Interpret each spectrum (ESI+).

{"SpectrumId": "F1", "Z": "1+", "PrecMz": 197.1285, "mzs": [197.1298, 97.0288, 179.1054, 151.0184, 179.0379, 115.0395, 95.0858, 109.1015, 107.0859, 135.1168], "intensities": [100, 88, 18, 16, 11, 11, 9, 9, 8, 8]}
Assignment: The ion is C10H17N2O2+. Another ion of the same compound would help confirm this. Elutes at 1.0 min.
Fragment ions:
197.1298 = precursor
109.1015 = C8H13+ (loss of C2H4N2O2)
107.0859 = C8H11+ (loss of C2H6N2O2)
97.0288 = C5H5O2+
95.0858 = C7H11+

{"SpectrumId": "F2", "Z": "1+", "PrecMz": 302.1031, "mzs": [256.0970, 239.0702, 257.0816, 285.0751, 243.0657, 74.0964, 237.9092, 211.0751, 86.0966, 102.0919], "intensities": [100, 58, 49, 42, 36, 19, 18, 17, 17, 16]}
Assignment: The ion is C16H16NO5+. Elutes at 2.8 min.
Fragment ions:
285.0751 = C16H13O5+ (loss of NH3)
257.0816 = C15H13O4+ (loss of CH3NO)
256.0970 = C15H14NO3+ (loss of CH2O2)
243.0657 = C14H11O4+ (loss of C2H5NO)
239.0702 = C15H11O3+ (loss of CH5NO2)
211.0751 = C14H11O2+ (loss of C2H5NO3)

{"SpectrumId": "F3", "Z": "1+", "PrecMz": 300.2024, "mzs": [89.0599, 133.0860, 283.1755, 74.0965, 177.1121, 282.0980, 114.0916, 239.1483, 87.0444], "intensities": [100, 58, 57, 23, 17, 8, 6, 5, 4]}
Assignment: The ion is C12H30NO7+. Elutes at 2.9 min.
Fragment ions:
283.1755 = C12H27O7+ (loss of NH3)
239.1483 = C10H23O6+ (loss of C2H7NO)
133.0860 = C6H13O3+
89.0599 = C4H9O2+
87.0444 = C4H7O2+

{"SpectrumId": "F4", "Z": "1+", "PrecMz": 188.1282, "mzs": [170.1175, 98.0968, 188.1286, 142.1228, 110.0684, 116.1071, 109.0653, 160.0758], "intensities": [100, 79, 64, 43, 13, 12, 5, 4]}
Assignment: Level 3: related to the [M+H]+ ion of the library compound, CCCNC(C(=O)O)C(C)O, with +C2H2 (+26.0157 Da). So [M+H]+ of C9H17NO3. Treat the relationship as a lead only. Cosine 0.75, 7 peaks. Elutes at 3.1 min.
Fragment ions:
188.1286 = precursor
170.1175 = C9H16NO2+ (loss of H2O)
142.1228 = C8H16NO+ (loss of CH2O2)
116.1071 = C6H14NO+ (loss of C3H4O2)
98.0968 = C6H12N+ (loss of C3H6O3)

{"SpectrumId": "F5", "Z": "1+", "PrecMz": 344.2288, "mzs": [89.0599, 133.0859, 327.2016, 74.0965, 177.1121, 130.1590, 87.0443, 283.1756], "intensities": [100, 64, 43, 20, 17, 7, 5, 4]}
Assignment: The ion is C14H34NO8+. Likely class: Organooxygen compounds. Elutes at 3.1 min.
Fragment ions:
327.2016 = C14H31O8+ (loss of NH3)
283.1756 = C12H27O7+ (loss of C2H7NO)
177.1121 = C8H17O4+
133.0859 = C6H13O3+
89.0599 = C4H9O2+
87.0443 = C4H7O2+

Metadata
Species named by the depositors: Cyanobacteria
Mass spectrometer: Q Exactive
Study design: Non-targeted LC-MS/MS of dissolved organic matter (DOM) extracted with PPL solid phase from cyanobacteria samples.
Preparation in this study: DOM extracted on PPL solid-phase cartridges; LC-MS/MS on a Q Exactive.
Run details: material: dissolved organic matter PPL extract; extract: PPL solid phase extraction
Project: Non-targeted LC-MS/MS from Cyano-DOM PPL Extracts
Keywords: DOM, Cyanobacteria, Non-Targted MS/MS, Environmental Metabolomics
